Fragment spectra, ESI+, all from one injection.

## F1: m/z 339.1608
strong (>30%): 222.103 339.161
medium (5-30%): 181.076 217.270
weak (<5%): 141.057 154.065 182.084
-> Composition C22H19N4+; not identified further. Retention 4.6 min.
Peak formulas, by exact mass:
- m/z 339.161 C22H19N4+ precursor
- m/z 222.103 C14H12N3+
- m/z 181.076 C12H9N2+
- m/z 154.065 C11H8N+

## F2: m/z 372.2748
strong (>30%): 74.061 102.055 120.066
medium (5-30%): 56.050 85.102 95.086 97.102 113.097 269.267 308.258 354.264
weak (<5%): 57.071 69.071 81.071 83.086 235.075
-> Ion C20H38NO5+, likely [M+H]+ of C20H37NO5; structure open. Retention 4.6 min.
Peak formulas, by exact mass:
- m/z 354.264 C20H36NO4+ loss of H2O
- m/z 308.258 C19H34NO2+ loss of CH2O2 + H2O
- m/z 120.066 C4H10NO3+
- m/z 113.097 C7H13O+
- m/z 102.055 C4H8NO2+
- m/z 97.102 C7H13+
- m/z 95.086 C7H11+
- m/z 85.102 C6H13+
- m/z 83.086 C6H11+
- m/z 81.071 C6H9+
- m/z 74.061 C3H8NO+
- m/z 69.071 C5H9+
- m/z 57.071 C4H9+
- m/z 56.050 C3H6N+

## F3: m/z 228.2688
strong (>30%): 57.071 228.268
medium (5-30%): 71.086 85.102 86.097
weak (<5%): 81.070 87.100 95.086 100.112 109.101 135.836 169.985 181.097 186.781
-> Composition C15H34N+; not identified further. Likely class: Organonitrogen compounds. Retention 4.7 min.
Peak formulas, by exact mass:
- m/z 228.268 C15H34N+ precursor
- m/z 100.112 C6H14N+
- m/z 86.097 C5H12N+
- m/z 85.102 C6H13+
- m/z 71.086 C5H11+
- m/z 57.071 C4H9+

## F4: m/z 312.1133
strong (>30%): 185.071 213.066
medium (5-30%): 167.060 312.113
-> Ion C20H14N3O+, likely [M+H]+ of C20H13N3O; structure open. Retention 4.7 min.
Peak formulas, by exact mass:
- m/z 312.113 C20H14N3O+ precursor
- m/z 185.071 C11H9N2O+
- m/z 167.060 C11H7N2+
Ranked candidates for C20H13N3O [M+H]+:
- (1H-Indol-3-yl)(9H-pyrido[3,4-b]indol-1-yl)methanone, O=C(c1c[nH]c2ccccc12)c1nccc2c1[nH]c1ccccc12 16%
- Marinoquinoline F, O=C(c1c[nH]c2ccccc12)c1nc2ccccc2c2cc[nH]c12 10%
- something else 74%

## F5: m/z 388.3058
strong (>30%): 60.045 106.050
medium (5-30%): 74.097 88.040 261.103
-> Ion C21H42NO5+, likely [M+H]+ of C21H41NO5; structure open. Likely class: Carboxylic acids and derivatives. Retention 4.7 min.
Peak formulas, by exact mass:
- m/z 106.050 C3H8NO3+
- m/z 88.040 C3H6NO2+
- m/z 74.097 C4H12N+
- m/z 60.045 C2H6NO+
Ranked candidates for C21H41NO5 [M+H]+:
- CCCCCCC(O)CCCCCCCCCCC(=O)NC(CO)C(=O)O (in silico) 15%
- CCCCCCCCCCCCCCCC(O)CC(=O)NC(CO)C(=O)O (in silico) 5%
- Mycestericin F, CCCCCCC(=O)CCCCCCCCCCC(O)C(N)(CO)C(=O)O 3%
- something else 77%

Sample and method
Species: Bacillus subtilis
Treatment: sulfadimethoxine
Project: ChemProp2-Xenobiotic Metabolism
Keywords: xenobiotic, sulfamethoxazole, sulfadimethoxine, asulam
